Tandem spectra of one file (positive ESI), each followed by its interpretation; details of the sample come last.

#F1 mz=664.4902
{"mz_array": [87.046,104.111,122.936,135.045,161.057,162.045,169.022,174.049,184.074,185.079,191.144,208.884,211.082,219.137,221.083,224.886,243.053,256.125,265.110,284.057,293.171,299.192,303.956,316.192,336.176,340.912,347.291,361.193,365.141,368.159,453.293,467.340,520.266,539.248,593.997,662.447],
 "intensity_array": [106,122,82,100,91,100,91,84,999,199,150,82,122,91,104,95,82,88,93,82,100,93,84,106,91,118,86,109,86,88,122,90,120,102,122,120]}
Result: Fragments are those of a phosphatidylcholine. Mass fits PC 27:0, C35H70NO8P, as [M+H]+. Retention 522 s.

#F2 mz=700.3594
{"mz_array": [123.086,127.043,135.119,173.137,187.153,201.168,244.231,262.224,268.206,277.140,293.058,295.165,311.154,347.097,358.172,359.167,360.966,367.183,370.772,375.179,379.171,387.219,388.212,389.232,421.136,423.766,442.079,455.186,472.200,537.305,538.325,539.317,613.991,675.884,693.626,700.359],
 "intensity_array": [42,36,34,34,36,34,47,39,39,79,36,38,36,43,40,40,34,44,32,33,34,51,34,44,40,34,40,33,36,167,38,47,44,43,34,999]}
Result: Ion C39H45F3N7O2+; neutral C39H44F3N7O2, RDBE 20; structure open. Retention 345 s.

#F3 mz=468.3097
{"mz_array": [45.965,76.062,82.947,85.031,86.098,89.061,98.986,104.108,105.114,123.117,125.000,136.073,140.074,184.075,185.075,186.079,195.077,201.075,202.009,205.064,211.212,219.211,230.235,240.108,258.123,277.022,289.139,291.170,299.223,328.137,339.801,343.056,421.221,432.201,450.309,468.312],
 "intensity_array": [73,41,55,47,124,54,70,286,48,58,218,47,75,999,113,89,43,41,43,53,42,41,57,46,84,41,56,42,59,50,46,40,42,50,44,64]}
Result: LPC 14:0, C22H46NO7P, [M+H]+; lysophosphatidylcholine by its class-specific fragments. Retention 347 s.

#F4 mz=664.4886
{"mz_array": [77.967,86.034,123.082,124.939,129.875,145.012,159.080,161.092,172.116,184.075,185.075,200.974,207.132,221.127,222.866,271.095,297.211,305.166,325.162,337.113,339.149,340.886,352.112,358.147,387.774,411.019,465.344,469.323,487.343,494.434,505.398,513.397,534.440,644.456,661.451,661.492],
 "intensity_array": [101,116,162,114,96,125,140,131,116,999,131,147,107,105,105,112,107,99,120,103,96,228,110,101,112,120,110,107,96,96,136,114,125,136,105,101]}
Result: PC 27:0, C35H70NO8P, [M+H]+; phosphatidylcholine by its class-specific fragments. Retention 521 s.

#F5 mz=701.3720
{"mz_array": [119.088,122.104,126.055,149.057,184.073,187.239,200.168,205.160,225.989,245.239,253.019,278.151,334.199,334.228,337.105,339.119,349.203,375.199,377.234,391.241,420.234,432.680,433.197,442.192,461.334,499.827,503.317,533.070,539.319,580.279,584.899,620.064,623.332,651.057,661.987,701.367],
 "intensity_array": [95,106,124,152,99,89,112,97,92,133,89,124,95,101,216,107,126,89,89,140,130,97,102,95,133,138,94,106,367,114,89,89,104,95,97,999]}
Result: Ion C41H46FN8O2+; neutral C41H45FN8O2, RDBE 23; structure open. Retention 357 s.

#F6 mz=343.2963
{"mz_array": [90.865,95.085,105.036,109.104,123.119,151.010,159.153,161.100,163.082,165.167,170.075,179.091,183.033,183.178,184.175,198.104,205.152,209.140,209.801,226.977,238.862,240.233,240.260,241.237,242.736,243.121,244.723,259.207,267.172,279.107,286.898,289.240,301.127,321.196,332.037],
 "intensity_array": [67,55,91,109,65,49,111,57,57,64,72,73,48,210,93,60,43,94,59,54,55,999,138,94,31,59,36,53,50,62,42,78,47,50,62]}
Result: Composition C19H39N2O3+; not identified further. Class: Carboxylic acids and derivatives. Confidence 0.98. Retention 306 s.

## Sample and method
Species: Porites
MS platform: maXis
Study design: Coral (Porites) samples were collected to allow 3D visualization of the coral metabolome.
Material: coral tissue
Data set: 3D Coral Metabolomics
Repository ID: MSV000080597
